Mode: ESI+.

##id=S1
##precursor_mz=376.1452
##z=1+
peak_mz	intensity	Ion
69.0334	5	C4H5O+
73.0283	16	C3H5O2+
85.0283	14	C4H5O2+
87.0441	2	C4H7O2+
97.0283	10	C5H5O2+
103.0389	3	C4H7O3+
115.0389	39	C5H7O3+
125.0234	13	C6H5O3+
133.0495	100	C5H9O4+
179.0553	93	C6H11O6+ loss of C6H15NO6
197.0660	2	C6H13O7+ loss of C6H13NO5
END
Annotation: Lactobionic acid, C12H22O12, [M+NH4]+, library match (level 2). SMILES O=C(O)C(O)C(O)C(OC1OC(CO)C(O)C(O)C1O)C(O)CO Regioisomers cannot be ruled out by MS2. tR 9.2 min. CE 35.

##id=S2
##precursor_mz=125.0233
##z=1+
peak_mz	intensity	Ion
51.0229	4	C4H3+ loss of C2H2O3
53.0386	4	C4H5+ loss of C2O3
55.0178	6	C3H3O+ loss of C3H2O2
56.0495	2
68.9971	11	C3HO2+ loss of C3H4O
69.0334	23	C4H5O+ loss of C2O2
69.0447	4
79.0178	5	C5H3O+ loss of CH2O2
80.0494	3
82.0498	2
83.0127	2
83.0603	3
95.0603	2
97.0284	100	C5H5O2+ loss of CO
107.0604	8
109.0760	5
110.0838	7
125.0234	26	C6H5O3+ (precursor)
END
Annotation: The ion is C6H5O3+. May be an in-source fragment. (p = 1.00). tR 9.1 min. CE 35.

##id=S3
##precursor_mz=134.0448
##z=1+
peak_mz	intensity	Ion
72.0444	2
74.0237	100	C2H4NO2+ loss of C2H4O2
80.0494	3
88.0394	66	C3H6NO2+ loss of CH2O2
107.0603	4
116.0342	6	C4H6NO3+ loss of H2O
134.0451	7	C4H8NO4+ (precursor)
END
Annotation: [M+H]+ of C4H7NO4: Aspartic acid, NC(CC(=O)O)C(=O)O. Class: Carboxylic acids and derivatives. (p = 0.97). tR 9.0 min. CE 35.
Candidates for C4H7NO4 [M+H]+, with the chance of each: Aspartic acid, NC(CC(=O)O)C(=O)O (97%) | other (3%)

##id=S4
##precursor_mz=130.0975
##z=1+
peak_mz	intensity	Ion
57.0699	11	C4H9+ loss of CH3N3O
60.0556	9
70.0651	100	C4H8N+ loss of CH4N2O
71.0491	23	C4H7O+ loss of CH5N3
74.0964	7	C4H12N+ loss of CN2O
84.0444	9	C4H6NO+ loss of CH6N2
84.0808	4
112.0870	8	C5H10N3+ loss of H2O
130.0976	25	C5H12N3O+ (precursor)
END
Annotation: The ion is C5H12N3O+. May be an in-source fragment. (p = 1.00). tR 9.1 min. CE 35.

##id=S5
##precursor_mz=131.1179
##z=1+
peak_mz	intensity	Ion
56.0494	4	C3H6N+ loss of C3H9NO
58.0650	1	C3H8N+ loss of C3H7NO
68.0493	1	C4H6N+ loss of C2H9NO
70.0650	13	C4H8N+ loss of C2H7NO
71.0684	7
72.0444	1	C3H6NO+ loss of C3H9N
72.0525	1
72.0807	1	C4H10N+ loss of C2H5NO
74.0600	1	C3H8NO+ loss of C3H7N
84.0682	2
84.0807	5	C5H10N+ loss of CH5NO
85.0760	1	C4H9N2+ loss of C2H6O
85.0840	3
86.0600	3	C4H8NO+ loss of C2H7N
87.0915	2	C4H11N2+ loss of C2H4O
88.0756	16	C4H10NO+ loss of C2H5N
91.0543	1
113.0709	1
113.1072	3	C6H13N2+ loss of H2O
114.0551	1
129.1022	4
131.1179	100	C6H15N2O+ (precursor)
END
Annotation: The ion is C6H15N2O+. May be an in-source fragment. (p = 1.00). tR 9.2 min. CE 35.

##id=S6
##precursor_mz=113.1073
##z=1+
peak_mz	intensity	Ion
56.0494	3	C3H6N+ loss of C3H7N
58.0650	1	C3H8N+ loss of C3H5N
69.0446	3
70.0650	3	C4H8N+ loss of C2H5N
84.0681	1
84.0807	4	C5H10N+ loss of CH3N
85.0760	1
96.0273	1
113.1072	100	C6H13N2+ (precursor)
END
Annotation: Level 2: 1,4-Diazabicyclo[2.2.2]octane | C6H12N2 | [M+H]+ | C1CN2CCN1CC2. tR 9.2 min. CE 35.

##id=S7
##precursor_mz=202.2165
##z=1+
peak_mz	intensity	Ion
57.0698	3
58.0650	8	C3H8N+ loss of C9H20O
86.0964	5	C5H12N+ loss of C7H16O
100.1121	34	C6H14N+ loss of C6H14O
118.9673	5
119.9677	3
120.9649	4
142.1591	100	C9H20N+ loss of C3H8O
146.1541	4
178.9831	3
179.9785	2
184.2062	4
202.2168	72	C12H28NO+ (precursor)
END
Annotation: Likely formula C12H27NO ([M+H]+, ion C12H28NO+). (p = 0.96). tR 9.2 min. CE 35.
Candidates for C12H27NO [M+H]+, with the chance of each: 4-(dibutylamino)butan-2-ol, CCCCN(CCCC)CCC(C)O (in silico) (15%) | other (85%)

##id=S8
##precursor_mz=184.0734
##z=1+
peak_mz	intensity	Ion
56.0494	1
60.0807	9	C3H10N+ loss of C2H5O4P
71.0729	10
86.0964	64	C5H12N+ loss of H3PO4
98.9841	28	H4O4P+ loss of C5H11N
104.1070	4	C5H14NO+ loss of HPO3
124.9999	67	C2H6O4P+ loss of C3H9N
184.0737	100	C5H15NO4P+ (precursor)
END
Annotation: The ion is C5H15NO4P+. (p = 1.00). tR 9.2 min. CE 35.

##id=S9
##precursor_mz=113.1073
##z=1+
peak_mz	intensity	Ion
56.0495	3	C3H6N+ loss of C3H7N
58.0651	1	C3H8N+ loss of C3H5N
69.0447	3
70.0651	3	C4H8N+ loss of C2H5N
71.0604	1
84.0683	1
84.0808	4	C5H10N+ loss of CH3N
85.0761	1
95.0128	1
113.1074	100	C6H13N2+ (precursor)
END
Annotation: Level 3: C6H12N2 | [M+H]+ | 1,4-Diazabicyclo[2.2.2]octane or isomer | C1CN2CCN1CC2. tR 9.0 min. CE 35.

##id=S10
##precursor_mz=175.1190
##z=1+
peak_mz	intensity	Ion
60.0556	26
70.0650	100	C4H8N+ loss of C2H7N3O2
71.0490	2	C4H7O+ loss of C2H8N4O
72.0807	4	C4H10N+ loss of C2H5N3O2
112.0869	4	C5H10N3+ loss of CH5NO2
116.0706	28	C5H10NO2+ loss of CH5N3
130.0975	15	C5H12N3O+ loss of CH3NO
158.0924	10	C6H12N3O2+ loss of NH3
175.1191	45	C6H15N4O2+ (precursor)
END
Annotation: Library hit: Arginine; C6H14N4O2; [M+H]+; N=C(N)NCCCC(N)C(=O)O. tR 9.2 min. CE 35.

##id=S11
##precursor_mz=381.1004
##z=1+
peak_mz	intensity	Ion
185.0424	1	C6H10NaO5+ loss of C6H12O7
203.0529	1	C6H12NaO6+ loss of C6H10O6
219.0479	27	C6H12NaO7+ loss of C6H10O5
305.0849	1	C10H18NaO9+ loss of C2H4O3
335.0953	1	C11H20NaO10+ loss of CH2O2
381.1009	100	C12H22NaO12+ (precursor)
END
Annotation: Neutral formula C12H22O12 ([M+Na]+); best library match Lactobionic acid, SMILES O=C(O)C(O)C(O)C(OC1OC(CO)C(O)C(O)C1O)C(O)CO. A positional isomer or stereoisomer could give the same spectrum. tR 9.0 min. CE 35.

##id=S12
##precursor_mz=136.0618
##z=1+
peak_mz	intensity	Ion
67.0290	1	C3H3N2+ loss of C2H3N3
92.0242	3	C4H2N3+ loss of CH4N2
94.0399	4	C4H4N3+ loss of CH2N2
109.0508	1	C4H5N4+ loss of HCN
119.0352	22	C5H3N4+ loss of NH3
136.0618	100	C5H6N5+ (precursor)
END
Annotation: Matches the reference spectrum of Adenine. Formula C5H5N5, ion [M+H]+, structure Nc1ncnc2[nH]cnc12. tR 9.2 min. CE 35.

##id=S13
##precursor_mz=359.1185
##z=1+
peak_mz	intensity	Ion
61.0284	3	C2H5O2+
69.0334	8	C4H5O+
71.0127	2
73.0284	22	C3H5O2+
85.0284	17	C4H5O2+
87.0441	5	C4H7O2+
97.0284	17	C5H5O2+
103.0390	4	C4H7O3+
115.0390	45	C5H7O3+
125.0235	18	C6H5O3+
133.0496	100	C5H9O4+
161.0447	2	C6H9O5+ loss of C6H14O7
179.0554	60	C6H11O6+ loss of C6H12O6
END
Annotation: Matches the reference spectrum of Lactobionic acid. Formula C12H22O12, ion [M+H]+, structure O=C(O)C(O)C(O)C(OC1OC(CO)C(O)C(O)C1O)C(O)CO. Stereochemistry is not determined. tR 9.0 min. CE 35.

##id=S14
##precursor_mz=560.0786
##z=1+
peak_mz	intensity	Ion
97.0283	6	C5H5O2+
98.0317	2
136.0618	100	C5H6N5+
137.0589	14
137.0651	47
348.0712	21
349.0742	41
428.0381	6
429.0406	10
525.0626	7
543.0734	2
END
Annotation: [M+H]+ of C15H23N5O14P2: Adenosine 5'-diphosphoribose, Nc1ncnc2c1ncn2C1OC(COP(=O)(O)OP(=O)(O)OCC(O)C(O)C(O)C=O)C(O)C1O, or an isomer much like it. (p = 0.92). tR 9.1 min. CE 35.
Candidates for C15H23N5O14P2 [M+H]+, with the chance of each: Adenosine 5'-diphosphoribose, Nc1ncnc2c1ncn2C1OC(COP(=O)(O)OP(=O)(O)OCC2OC(O)C(O)C2O)C(O)C1O (30%) | 2'-(5-phosphoribosyl)-5'-AMP, Nc1ncnc2c1ncn2C1OC(COP(=O)(O)O)C(O)C1OC1OC(COP(=O)(O)O)C(O)C1O (3%) | Nc1ncnc2c1ncn2C1OC(COP(=O)(OCC(O)C(O)C(O)C=O)OP(=O)(O)O)C(O)C1O (3%) | other (64%)

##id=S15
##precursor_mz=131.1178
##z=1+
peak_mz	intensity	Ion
56.0494	4	C3H6N+ loss of C3H9NO
58.0651	2	C3H8N+ loss of C3H7NO
68.0496	1
68.9946	1
70.0650	9	C4H8N+ loss of C2H7NO
72.0444	1
72.0807	1
84.0682	2
84.0808	5	C5H10N+ loss of CH5NO
85.0760	2
85.9383	1
86.0600	3
86.0839	1
87.0917	2
88.0757	17	C4H10NO+ loss of C2H5N
91.0542	1
113.0710	1
113.1073	3	C6H13N2+ loss of H2O
114.0912	1
129.1024	4
131.1180	100	C6H15N2O+ (precursor)
END
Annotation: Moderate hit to 1-Piperazineethanol, OCCN1CCNCC1; C6H14N2O as [M+H]+. The formula is firmer than the structure. tR 9.0 min. CE 35.

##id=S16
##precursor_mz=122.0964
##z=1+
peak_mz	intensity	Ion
53.0385	2	C4H5+ loss of C4H7N
56.0494	2	C3H6N+ loss of C5H6
57.0335	2
77.0385	1	C6H5+ loss of C2H7N
79.0542	7	C6H7+ loss of C2H5N
81.0447	1
81.0698	1	C6H9+ loss of C2H3N
93.0573	1
94.0650	1	C6H8N+ loss of C2H4
95.0491	2
95.0604	1
104.0706	3
106.0651	3	C7H8N+ loss of CH4
107.0729	4	C7H9N+•
122.0965	100	C8H12N+ (precursor)
END
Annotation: Likely formula C8H11N ([M+H]+, ion C8H12N+). Class: Pyridines and derivatives. (p = 0.98). tR 9.2 min. CE 35.
Candidates for C8H11N [M+H]+, with the chance of each: 2,4,6-Trimethylpyridine, Cc1cc(C)nc(C)c1 (41%) | 2,3,6-trimethylpyridine, Cc1ccc(C)c(C)n1 (6%) | other (53%)

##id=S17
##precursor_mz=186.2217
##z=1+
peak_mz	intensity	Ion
57.0698	8	C4H9+ loss of C8H19N
74.0964	4	C4H12N+ loss of C8H16
94.0647	1
128.1434	2	C8H18N+ loss of C4H10
130.1303	1
130.1591	21	C8H20N+ loss of C4H8
186.2220	100	C12H28N+ (precursor)
END
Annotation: The ion is C12H28N+. Class: Organonitrogen compounds. (p = 1.00). tR 9.0 min. CE 35.

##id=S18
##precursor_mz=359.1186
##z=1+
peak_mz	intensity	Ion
69.0334	10	C4H5O+
73.0283	15	C3H5O2+
85.0283	16	C4H5O2+
97.0284	12	C5H5O2+
103.0388	4	C4H7O3+
115.0388	42	C5H7O3+
119.0281	3
125.0233	13	C6H5O3+
133.0495	100	C5H9O4+
179.0552	64	C6H11O6+ loss of C6H12O6
237.9401	4
255.9531	6
260.9004	5
286.0487	3
294.8705	4
317.9067	6
END
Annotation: [M+H]+, C12H22O12, O=C(O)C(O)C(O)C(OC1OC(CO)C(O)C(O)C1O)C(O)CO, Lactobionic acid [level 2] No standard was run, so an isomer is possible. tR 9.2 min. CE 35.

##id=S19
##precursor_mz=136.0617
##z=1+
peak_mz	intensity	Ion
67.0290	1	C3H3N2+ loss of C2H3N3
92.0243	4	C4H2N3+ loss of CH4N2
94.0400	4	C4H4N3+ loss of CH2N2
109.0509	1	C4H5N4+ loss of HCN
119.0353	23	C5H3N4+ loss of NH3
136.0619	100	C5H6N5+ (precursor)
END
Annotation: [M+H]+, C5H5N5, Nc1ncnc2[nH]cnc12, Adenine [level 2] May be an in-source fragment of S14. tR 9.1 min. CE 35.

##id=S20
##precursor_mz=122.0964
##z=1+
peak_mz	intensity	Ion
53.0385	2	C4H5+ loss of C4H7N
56.0494	2	C3H6N+ loss of C5H6
57.0335	1
79.0541	7	C6H7+ loss of C2H5N
81.0447	1
81.0698	2	C6H9+ loss of C2H3N
94.0652	1	C6H8N+ loss of C2H4
95.0491	1
104.0705	3
105.0609	1
106.0651	2	C7H8N+ loss of CH4
107.0729	4	C7H9N+•
122.0964	100	C8H12N+ (precursor)
END
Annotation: Likely formula C8H11N ([M+H]+, ion C8H12N+). (p = 0.99). tR 9.0 min. CE 35.
Candidates for C8H11N [M+H]+, with the chance of each: 2,4,6-Trimethylpyridine, Cc1cc(C)nc(C)c1 (41%) | 2,3,6-trimethylpyridine, Cc1ccc(C)c(C)n1 (6%) | other (53%)

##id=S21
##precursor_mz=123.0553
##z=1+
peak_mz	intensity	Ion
52.0681	1
53.0385	4	C4H5+ loss of C2H2N2O
67.0541	2
68.0495	2	C4H6N+ loss of C2HNO
78.0338	3	C5H4N+ loss of CH3NO
79.0541	2
80.0493	42	C5H6N+ loss of HNCO
81.0698	3
91.9366	1
95.0490	1
95.0603	3
95.0854	1
96.0442	15	C5H6NO+ loss of HCN
104.0576	1
106.0287	2	C6H4NO+ loss of NH3
106.0729	3
111.0554	1
123.0553	100	C6H7N2O+ (precursor)
END
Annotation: C6H6N2O, seen as [M+H]+. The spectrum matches Nicotinamide, c1cncc(C(N)=O)c1 (MSI level 2). The isomer Isonicotinamide (NC(=O)c1ccncc1) fits about as well. tR 9.0 min. CE 35.

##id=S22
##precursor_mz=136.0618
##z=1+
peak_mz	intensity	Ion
67.0290	1	C3H3N2+ loss of C2H3N3
92.0242	3	C4H2N3+ loss of CH4N2
94.0399	4	C4H4N3+ loss of CH2N2
109.0508	1	C4H5N4+ loss of HCN
112.0505	1
119.0352	20	C5H3N4+ loss of NH3
136.0618	100	C5H6N5+ (precursor)
END
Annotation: Neutral formula C5H5N5 ([M+H]+); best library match Adenine, SMILES c12ncnc(N)c1nc[nH]2. Stereochemistry is not determined. tR 9.0 min. CE 35.

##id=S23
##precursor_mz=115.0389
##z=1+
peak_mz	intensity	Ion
53.0385	3
55.0178	100	C3H3O+ loss of C2H4O2
57.0335	4
69.0334	15	C4H5O+ loss of CH2O2
70.0650	4
71.0127	4	C3H3O2+ loss of C2H4O
71.0603	3
72.0807	2
73.0283	3
85.0284	7	C4H5O2+ loss of CH2O
87.0440	3
87.0917	87
97.0284	13	C5H5O2+ loss of H2O
97.0759	2
98.0601	2
115.0390	18	C5H7O3+ (precursor)
END
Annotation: The ion is C5H7O3+. May be an in-source fragment. (p = 0.98). tR 9.1 min. CE 35.

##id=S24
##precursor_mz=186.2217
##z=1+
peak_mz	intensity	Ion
57.0698	8	C4H9+ loss of C8H19N
61.0934	1
74.0964	4	C4H12N+ loss of C8H16
86.0965	1
88.0756	1
110.9346	1
123.0802	1
127.1417	1
128.1435	1	C8H18N+ loss of C4H10
130.1591	21	C8H20N+ loss of C4H8
156.8435	1
186.2220	100	C12H28N+ (precursor)
END
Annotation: The ion is C12H28N+. (p = 1.00). tR 9.1 min. CE 35.

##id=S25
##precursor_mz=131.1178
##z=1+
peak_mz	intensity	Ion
56.0495	3	C3H6N+ loss of C3H9NO
58.0651	2	C3H8N+ loss of C3H7NO
58.0732	1
68.0495	1
70.0651	10	C4H8N+ loss of C2H7NO
71.0603	1
71.0684	2
72.0443	1
72.0524	1
72.0807	2
84.0681	2
84.0807	4	C5H10N+ loss of CH5NO
85.0477	1
85.0761	1
86.0600	3
87.0916	2
88.0757	15	C4H10NO+ loss of C2H5N
113.0708	1
113.1074	3	C6H13N2+ loss of H2O
114.0550	1
129.1023	3
131.1180	100	C6H15N2O+ (precursor)
END
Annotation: [M+H]+ of C6H14N2O. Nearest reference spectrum 1-Piperazineethanol, OCCN1CCNCC1; the fit is partial, so an isomer is as likely. tR 9.1 min. CE 35.

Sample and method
Source: Homo sapiens
Mass spectrometer: Thermo Orbitrap Fusion Lumos Tribrid
Sample metadata: material: pre-infusion CD19 CAR-T cells; method: HILIC positive mode; clinical group: leukemia; sample source: CAR-T cells; outcome: Short term responders
Title: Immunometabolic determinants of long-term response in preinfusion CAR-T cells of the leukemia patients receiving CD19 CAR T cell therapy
